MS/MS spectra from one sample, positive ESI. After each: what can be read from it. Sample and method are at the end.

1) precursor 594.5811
[57.0705,4]
[60.0450,12] = C2H6NO+
[71.0860,4]
[80.9481,4]
[81.0702,5] = C6H9+
[83.0858,4] = C6H11+
[85.1015,3]
[95.0856,8] = C7H11+
[97.1013,5] = C7H13+
[109.1010,5] = C8H13+
[123.1166,4]
[252.2676,4]
[264.2676,33] = C18H34N+
[265.2724,4]
[282.2780,11]
[297.2780,4] = C19H37O2+
[300.2884,7]
[309.3253,20]
[310.3086,100]
[311.3123,23]
[327.3356,8]
[338.3385,3]
Interpretation: [M+H]+ of Cer 18:1;O2/20:0, C38H75NO3 (rule-based lipid annotation). Double-bond positions are not determined. Observed at 9.1 min.

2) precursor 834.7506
[67.0547,30] = C5H7+
[69.0704,37] = C5H9+
[71.0860,29] = C5H11+
[81.0702,75] = C6H9+
[83.0858,57] = C6H11+
[85.1015,25] = C6H13+
[93.0701,12] = C7H9+
[95.0857,100] = C7H11+
[97.1013,56] = C7H13+
[107.0855,15] = C8H11+
[109.1011,67] = C8H13+
[111.0804,22] = C7H11O+
[111.1168,25] = C8H15+
[121.1010,65]
[123.1166,45]
[135.1165,56] = C10H15+
[137.1320,26] = C10H17+
[149.1321,22] = C11H17+
[219.2100,17] = C16H27+
[299.2571,12] = C18H35O3+
[535.4706,22] = C34H63O4+
[563.5015,31] = C36H67O4+
Interpretation: Tentative composition C52H100NO6+. Observed at 11.1 min.

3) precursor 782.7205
[57.0705,39] = C4H9+
[67.0548,16] = C5H7+
[69.0704,25] = C5H9+
[71.0860,56] = C5H11+
[81.0702,59] = C6H9+
[83.0858,41] = C6H11+
[85.1015,44] = C6H13+
[95.0857,100] = C7H11+
[97.1013,41] = C7H13+
[98.1038,8]
[104.1070,57]
[109.1011,73] = C8H13+
[111.1168,28] = C8H15+
[123.1166,44]
[132.1015,14]
[137.1320,21] = C10H17+
[211.2049,17] = C14H27O+
[239.2364,12] = C16H31O+
[509.4548,38] = C32H61O4+
[510.4588,10]
[523.4707,35] = C33H63O4+
[537.4865,31] = C34H65O4+
Interpretation: Ion formula C48H96NO6+; adduct and structure open. (p = 0.99). Observed at 11.0 min.

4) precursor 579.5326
[55.0548,7] = C4H7+
[57.0705,79] = C4H9+
[67.0547,20] = C5H7+
[69.0703,22] = C5H9+
[71.0860,100] = C5H11+
[72.0893,3]
[81.0702,54] = C6H9+
[83.0858,47] = C6H11+
[85.1014,80] = C6H13+
[95.0856,97] = C7H11+
[96.0889,5]
[97.1012,40] = C7H13+
[99.1168,6] = C7H15+
[109.1011,61] = C8H13+
[111.1167,16] = C8H15+
[123.1166,30]
[125.1321,4]
[137.1320,12] = C10H17+
[151.1476,4] = C11H19+
[239.2360,5] = C16H31O+
[310.3094,3]
[579.5341,8] = C37H71O4+ precursor
Interpretation: Ion formula C37H71O4+; adduct and structure open. Class: Glycerolipids. (p = 1.00). Observed at 9.2 min.

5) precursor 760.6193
[73.0473,26]
[91.0576,70]
[149.0444,16]
[167.0550,85]
[168.0551,16]
[169.0514,9]
[184.0729,88] = C5H15NO4P+
[225.0422,26]
[226.0428,9]
[239.0942,44]
[240.0951,16]
[241.0917,9]
[285.0085,12]
[299.0609,100]
[300.0616,58]
[301.0587,35]
[344.9746,16]
[345.9752,12]
[355.0687,9]
[359.0274,43]
[360.0278,34]
[361.0251,25]
Interpretation: Lipid: PC O-35:1 (C43H86NO7P, [M+H]+). Only the total of carbons and double bonds is known. Observed at 8.7 min.

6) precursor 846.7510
[67.0547,37] = C5H7+
[69.0340,79] = C4H5O+
[69.0704,33] = C5H9+
[71.0860,26] = C5H11+
[81.0702,93] = C6H9+
[83.0858,64] = C6H11+
[93.0700,26] = C7H9+
[95.0857,100] = C7H11+
[97.1013,61] = C7H13+
[109.1012,65] = C8H13+
[111.0804,30] = C7H11O+
[121.1010,100]
[123.1166,47]
[135.1165,80] = C10H15+
[137.1320,25] = C10H17+
[149.1320,30] = C11H17+
[155.0697,38] = C8H11O3+
[219.2103,26] = C16H27+
[282.2780,29] = C18H36NO+
[311.2570,30] = C19H35O3+
[339.2887,30] = C21H39O3+
[575.5010,24]
Interpretation: Ion formula C53H100NO6+; adduct and structure open. Class: Glycerolipids. (p = 0.99). Observed at 11.1 min.

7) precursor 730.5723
[57.0705,16] = C4H9+
[67.0547,15] = C5H7+
[69.0704,25] = C5H9+
[71.0860,13] = C5H11+
[81.0703,39] = C6H9+
[83.0859,36] = C6H11+
[93.0701,15] = C7H9+
[95.0857,47] = C7H11+
[97.1014,35] = C7H13+
[109.1012,29] = C8H13+
[111.1168,16] = C8H15+
[121.1010,29]
[123.1166,16]
[135.1165,27] = C10H15+
[149.1320,16] = C11H17+
[266.2834,20] = C18H36N+
[294.3149,27] = C20H40N+
[339.2885,100] = C21H39O3+
[340.2924,16]
[364.2601,17] = C18H39NO4P+
[367.3196,73] = C23H43O3+
[392.2915,21] = C20H43NO4P+
Interpretation: Ion formula C41H81NO7P+; adduct and structure open. (p = 1.00). Observed at 8.9 min.

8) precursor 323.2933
[55.0549,24] = C4H7+
[57.0705,23] = C4H9+
[67.0548,35] = C5H7+
[69.0704,90] = C5H9+
[71.0860,18] = C5H11+
[79.0545,10] = C6H7+
[80.9481,10]
[81.0702,66] = C6H9+
[83.0858,100] = C6H11+
[85.1015,11] = C6H13+
[93.0701,24] = C7H9+
[95.0857,94] = C7H11+
[97.0648,10] = C6H9O+
[97.1013,81] = C7H13+
[107.0855,25] = C8H11+
[109.1011,50] = C8H13+
[111.1167,28] = C8H15+
[121.1010,57]
[123.1166,20]
[135.1165,44] = C10H15+
[149.1320,20] = C11H17+
[323.2932,96] = C21H39O2+ precursor
Interpretation: Ion formula C21H39O2+; adduct and structure open. May be an in-source fragment. (p = 1.00). Observed at 9.5 min.

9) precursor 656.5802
[57.0705,35] = C4H9+
[69.0704,16] = C5H9+
[71.0496,64] = C4H7O+
[71.0860,47] = C5H11+
[81.0702,36] = C6H9+
[83.0859,34] = C6H11+
[85.1015,37] = C6H13+
[89.0600,20]
[95.0857,64] = C7H11+
[97.1013,25] = C7H13+
[105.0700,14] = C8H9+
[109.1012,40] = C8H13+
[111.1169,12] = C8H15+
[123.1166,33]
[137.1321,15] = C10H17+
[236.1486,14] = C10H22NO5+
[239.2364,25] = C16H31O+
[355.2827,19]
[383.3145,100] = C23H43O4+
[384.3175,16]
[418.2801,22]
[551.5028,18] = C35H67O4+
Interpretation: Ion formula C39H78NO6+; adduct and structure open. Class: Glycerolipids. (p = 1.00). Observed at 9.5 min.

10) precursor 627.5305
[68.9640,16]
[69.0704,3]
[81.0703,5] = C6H9+
[83.0860,2]
[95.0856,6] = C7H11+
[97.1015,5] = C7H13+
[98.1041,5]
[109.1014,6] = C8H13+
[115.0867,3]
[121.1011,5]
[135.1166,5] = C10H15+
[149.1325,3]
[305.2432,5]
[323.2534,2]
[323.2933,100] = C21H39O2+
[323.3321,2]
[324.2966,17]
[627.5309,76] = C39H72NaO4+ precursor
Interpretation: Ion C39H72NaO4+, likely [M+Na]+ of C39H72O4; structure open. Class: Fatty Acyls. (p = 0.86). Observed at 9.5 min.
Candidates for C39H72O4 [M+Na]+, with the chance of each: 0.30 2-[(Z)-octadec-9-enoyl]oxypropyl (Z)-octadec-9-enoate, CCCCCCCCC=CCCCCCCCC(=O)OCC(C)OC(=O)CCCCCCCC=CCCCCCCCC; 0.19 3-[(Z)-octadec-9-enoyl]oxypropyl (Z)-octadec-9-enoate, CCCCCCCCC=CCCCCCCCC(=O)OCCCOC(=O)CCCCCCCC=CCCCCCCCC; 0.51 other

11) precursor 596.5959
[71.0861,2]
[88.0759,4]
[95.0858,2]
[102.0913,4]
[115.0864,4]
[282.2789,2]
[283.2622,38] = C18H35O2+
[284.2654,5]
[311.2933,77] = C20H39O2+
[312.2968,8]
[312.3255,100] = C20H42NO+
[313.3281,16]
[330.3361,5] = C20H44NO2+
[340.3562,44] = C22H46NO+
[341.3594,7]
[358.3664,2]
[596.5961,47] = C38H78NO3+ precursor
Interpretation: Ion formula C38H78NO3+; adduct and structure open. Class: Fatty Acyls. (p = 1.00). Observed at 8.8 min.

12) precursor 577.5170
[55.0549,12] = C4H7+
[57.0705,47] = C4H9+
[67.0548,30] = C5H7+
[69.0704,45] = C5H9+
[71.0860,55] = C5H11+
[79.0547,6] = C6H7+
[81.0703,66] = C6H9+
[83.0859,63] = C6H11+
[85.1015,42] = C6H13+
[93.0701,10] = C7H9+
[95.0857,100] = C7H11+
[97.1013,52] = C7H13+
[107.0855,12] = C8H11+
[109.1012,58] = C8H13+
[111.1168,19] = C8H15+
[121.1010,32]
[123.1166,26]
[135.1165,29] = C10H15+
[137.1321,9] = C10H17+
[149.1321,11] = C11H17+
[264.2679,7]
[577.5191,7] = C37H69O4+ precursor
Interpretation: Tentative composition C37H69O4+. Observed at 8.9 min.

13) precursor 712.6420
[57.0704,49] = C4H9+
[67.0547,17] = C5H7+
[69.0703,19] = C5H9+
[71.0860,54] = C5H11+
[81.0701,36] = C6H9+
[83.0857,35] = C6H11+
[85.1013,49] = C6H13+
[95.0856,100] = C7H11+
[97.1013,24] = C7H13+
[109.1011,75] = C8H13+
[123.1166,36]
[153.0903,18] = C9H13O2+
[183.1737,52] = C12H23O+
[236.1482,59] = C10H22NO5+
[439.3769,35] = C27H51O4+
[456.3661,40]
[457.3656,22]
[467.4082,30] = C29H55O4+
[474.3771,77] = C26H52NO6+
[475.3800,21]
[495.4395,42] = C31H59O4+
[496.4438,18]
Interpretation: Ion formula C43H86NO6+; adduct and structure open. (p = 0.99). Observed at 10.1 min.

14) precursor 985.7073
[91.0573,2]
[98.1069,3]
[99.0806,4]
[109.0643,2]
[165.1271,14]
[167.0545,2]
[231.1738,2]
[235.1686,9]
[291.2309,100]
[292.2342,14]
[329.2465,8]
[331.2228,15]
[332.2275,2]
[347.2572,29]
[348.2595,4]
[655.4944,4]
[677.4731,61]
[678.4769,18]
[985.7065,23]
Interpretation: Unknown. Observed at 9.8 min.

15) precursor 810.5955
[57.0705,2]
[71.0860,3] = C5H11+
[81.0702,4] = C6H9+
[83.0858,3] = C6H11+
[86.0967,24] = C5H12N+
[95.0857,5] = C7H11+
[97.1013,3] = C7H13+
[104.1070,3]
[109.1011,4] = C8H13+
[111.0917,2]
[146.9813,100] = C2H5NaO4P+
[164.9917,2]
[184.0728,10]
[467.2525,3] = C23H41NaO6P+
[605.5486,8]
[606.5511,3]
[627.5297,9]
[628.5333,3]
Interpretation: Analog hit: PC 34:1 | [M+Na]+ | delta +28.0313 | +C2H4. So [M+Na]+ of C44H86NO8P. Suggests C2H4 more (chain two carbons longer, or two methyls). The link is tentative. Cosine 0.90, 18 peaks. Observed at 8.6 min.

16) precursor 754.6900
[57.0705,30] = C4H9+
[67.0547,9] = C5H7+
[69.0704,13] = C5H9+
[71.0860,36] = C5H11+
[81.0703,29] = C6H9+
[83.0858,21] = C6H11+
[85.1014,27] = C6H13+
[95.0857,52] = C7H11+
[97.1013,20] = C7H13+
[104.1070,100]
[109.1012,39] = C8H13+
[111.1169,12] = C8H15+
[123.1167,22]
[132.1017,29]
[137.1322,10] = C10H17+
[183.1743,7] = C12H23O+
[211.2051,12] = C14H27O+
[225.2206,7] = C15H29O+
[236.1492,14] = C10H22NO5+
[481.4234,12] = C30H57O4+
[495.4388,16]
[509.4548,18] = C32H61O4+
Interpretation: Ion formula C46H92NO6+; adduct and structure open. Class: Glycerolipids. (p = 0.99). Observed at 10.7 min.

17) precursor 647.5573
[57.0705,40] = C4H9+
[71.0860,20] = C5H11+
[71.9404,7]
[72.0893,3]
[85.1015,14] = C6H13+
[98.1053,7]
[98.9843,100]
[99.1169,4]
[133.1011,4] = C10H13+
[147.1164,27] = C11H15+
[189.1633,15] = C14H21+
[291.1136,25]
[329.1643,4]
[347.1759,54]
[348.1789,8]
[385.2279,13]
[403.2386,7]
[423.2070,4]
[441.2906,71]
[442.2942,16]
[591.3949,17]
[592.3937,5]
Interpretation: Tentative composition C39H76NaO5+. Observed at 9.8 min.

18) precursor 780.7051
[57.0705,16] = C4H9+
[67.0547,11] = C5H7+
[69.0703,16] = C5H9+
[71.0859,18] = C5H11+
[81.0702,32] = C6H9+
[83.0858,26] = C6H11+
[85.1015,15] = C6H13+
[95.0856,47] = C7H11+
[97.1013,27] = C7H13+
[104.1069,100]
[109.1011,37] = C8H13+
[111.1167,13] = C8H15+
[121.1009,20]
[123.1166,28]
[132.1015,27]
[135.1165,14] = C10H15+
[137.1319,13] = C10H17+
[236.1483,19] = C10H22NO5+
[498.3752,12]
[500.3923,10]
[509.4552,15] = C32H61O4+
[516.3864,14]
Interpretation: Ion formula C48H94NO6+; adduct and structure open. (p = 0.95). Observed at 10.6 min.

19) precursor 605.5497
[55.0549,14] = C4H7+
[57.0705,52] = C4H9+
[67.0547,32] = C5H7+
[69.0704,44] = C5H9+
[71.0860,58] = C5H11+
[79.0546,6] = C6H7+
[81.0702,70] = C6H9+
[83.0858,62] = C6H11+
[85.1015,46] = C6H13+
[93.0701,14] = C7H9+
[95.0857,100] = C7H11+
[97.1013,58] = C7H13+
[107.0855,13] = C8H11+
[109.1011,61] = C8H13+
[111.1168,25] = C8H15+
[115.0864,8]
[121.1010,33]
[123.1166,28]
[135.1164,28] = C10H15+
[137.1321,10] = C10H17+
[149.1320,13] = C11H17+
[151.1476,7] = C11H19+
Interpretation: Ion formula C39H73O4+; adduct and structure open. Class: Glycerolipids. (p = 1.00). Observed at 9.2 min.

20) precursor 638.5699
[57.0705,7] = C4H9+
[67.0548,5] = C5H7+
[69.0704,5] = C5H9+
[71.0860,8] = C5H11+
[74.0969,100]
[81.0703,15] = C6H9+
[83.0859,8] = C6H11+
[85.1014,6] = C6H13+
[95.0857,19] = C7H11+
[97.1014,8] = C7H13+
[109.1012,12] = C8H13+
[111.1167,4]
[121.1010,6]
[123.1166,7]
[135.1166,4] = C10H15+
[149.1321,4]
[282.2782,5] = C18H36NO+
[310.3073,4]
[337.2722,10]
[339.2881,13] = C21H39O3+
[341.3039,16] = C21H41O3+
[603.5342,6] = C39H71O4+ (loss of H2O + NH3)
Interpretation: Ion formula C39H76NO5+; adduct and structure open. Class: Glycerolipids. (p = 1.00). Observed at 8.9 min.

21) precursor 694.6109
[81.0701,20] = C6H9+
[83.0859,7] = C6H11+
[95.0856,31] = C7H11+
[107.0855,9] = C8H11+
[109.1011,29] = C8H13+
[121.1009,14]
[123.1165,28]
[135.0800,40] = C9H11O+
[135.1163,21] = C10H15+
[137.1319,18] = C10H17+
[149.1320,26] = C11H17+
[151.0748,20] = C9H11O2+
[153.0905,100] = C9H13O2+
[163.1474,17] = C12H19+
[165.0907,9] = C10H13O2+
[177.0904,15] = C11H13O2+
[187.1111,11] = C13H15O+
[191.1061,33] = C12H15O2+
[191.1791,17] = C14H23+
[205.1215,25] = C13H17O2+
[219.1372,32] = C14H19O2+
[457.3668,11] = C30H49O3+
Interpretation: Ion C46H80NO3+, likely [M+NH4]+ of C46H76O3; structure open. Class: Prenol lipids. (p = 0.92). Observed at 10.6 min.
Candidates for C46H76O3 [M+NH4]+, with the chance of each: 0.11 CCCCCCCCCCCCCCCCCC(=O)Oc1cc2c(c(C)c1C)OC(C)(CCC=C(C)CCC=C(C)CCC=C(C)C)CC2 (in silico); 0.89 other

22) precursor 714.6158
[69.0340,100] = C4H5O+
[71.0859,12] = C5H11+
[81.0702,22] = C6H9+
[83.0858,14] = C6H11+
[87.0443,13] = C4H7O2+
[95.0857,30] = C7H11+
[97.1012,16] = C7H13+
[109.1012,29] = C8H13+
[121.1009,15]
[123.1167,16]
[135.1165,33] = C10H15+
[147.1163,49] = C11H15+
[149.1320,18] = C11H17+
[155.0698,44]
[161.1320,43] = C12H17+
[175.1477,20] = C13H19+
[189.1633,14] = C14H21+
[236.1489,16]
[243.2103,12] = C18H27+
[369.3504,64] = C27H45+
[370.3544,12]
[475.3810,18] = C33H49NO+•
Interpretation: Lipid: CE 22:6 (C49H76O2, [M+NH4]+). Observed at 11.1 min.

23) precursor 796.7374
[57.0705,40] = C4H9+
[67.0547,18] = C5H7+
[69.0704,29] = C5H9+
[71.0860,54] = C5H11+
[81.0703,58] = C6H9+
[83.0859,48] = C6H11+
[85.1015,48] = C6H13+
[95.0857,100] = C7H11+
[97.1013,45] = C7H13+
[104.1069,13]
[109.1012,78] = C8H13+
[111.1168,29] = C8H15+
[123.1167,47]
[125.1323,11] = C9H17+
[137.1322,25] = C10H17+
[211.2046,11] = C14H27O+
[239.2362,13] = C16H31O+
[509.4550,13] = C32H61O4+
[523.4709,49] = C33H63O4+
[524.4734,15]
[537.4871,32] = C34H65O4+
[551.5031,23] = C35H67O4+
Interpretation: Ion formula C49H98NO6+; adduct and structure open. Class: Glycerolipids. (p = 0.99). Observed at 11.2 min.

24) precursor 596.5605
[57.0705,7] = C4H9+
[67.0547,3]
[69.0704,7] = C5H9+
[71.0860,8] = C5H11+
[81.0702,8] = C6H9+
[83.0858,11] = C6H11+
[85.1015,7] = C6H13+
[95.0857,13] = C7H11+
[97.1014,10] = C7H13+
[109.1012,9] = C8H13+
[111.1168,5] = C8H15+
[115.0865,8]
[121.1011,6]
[123.1167,5]
[135.1163,5] = C10H15+
[149.1320,3]
[297.2779,100] = C19H37O2+
[298.2815,13]
[311.3120,7]
[312.3173,5]
[323.2935,81] = C21H39O2+
[324.2969,12]
Interpretation: Ion C37H74NO4+, likely [M+NH4]+ of C37H70O4; structure open. (p = 0.90). Observed at 9.6 min.
Candidates for C37H70O4 [M+NH4]+, with the chance of each: 0.08 [(2S)-2-hexadecanoyloxypropyl] (E)-octadec-9-enoate, CCCCCCCCC=CCCCCCCCC(=O)OCC(C)OC(=O)CCCCCCCCCCCCCCC; 0.08 1-hexadecanoyloxypropan-2-yl (Z)-octadec-9-enoate, CCCCCCCCC=CCCCCCCCC(=O)OC(C)COC(=O)CCCCCCCCCCCCCCC; 0.84 other

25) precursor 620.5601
[57.0705,4]
[67.0547,9]
[69.0704,11]
[81.0702,21]
[83.0858,13]
[93.0700,5]
[95.0856,25] = C7H11+
[97.1013,12] = C7H13+
[107.0855,6] = C8H11+
[109.1011,18] = C8H13+
[111.1166,5] = C8H15+
[120.9952,5]
[121.1010,11]
[123.1166,11]
[135.1164,10] = C10H15+
[137.1320,5] = C10H17+
[149.1320,6] = C11H17+
[262.2518,6]
[321.2777,82] = C21H37O2+
[322.2811,11]
[323.2932,100] = C21H39O2+
[324.2967,15]
Interpretation: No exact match. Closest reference: DG 36:3 ([M+NH4]+ 636.5562), shifted by -15.9949 (-O). So [M+NH4]+ of C39H70O4. The scaffold is a hypothesis. Observed at 9.1 min.

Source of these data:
Acquired on: Q Exactive Plus
Run type: pooled QC
Data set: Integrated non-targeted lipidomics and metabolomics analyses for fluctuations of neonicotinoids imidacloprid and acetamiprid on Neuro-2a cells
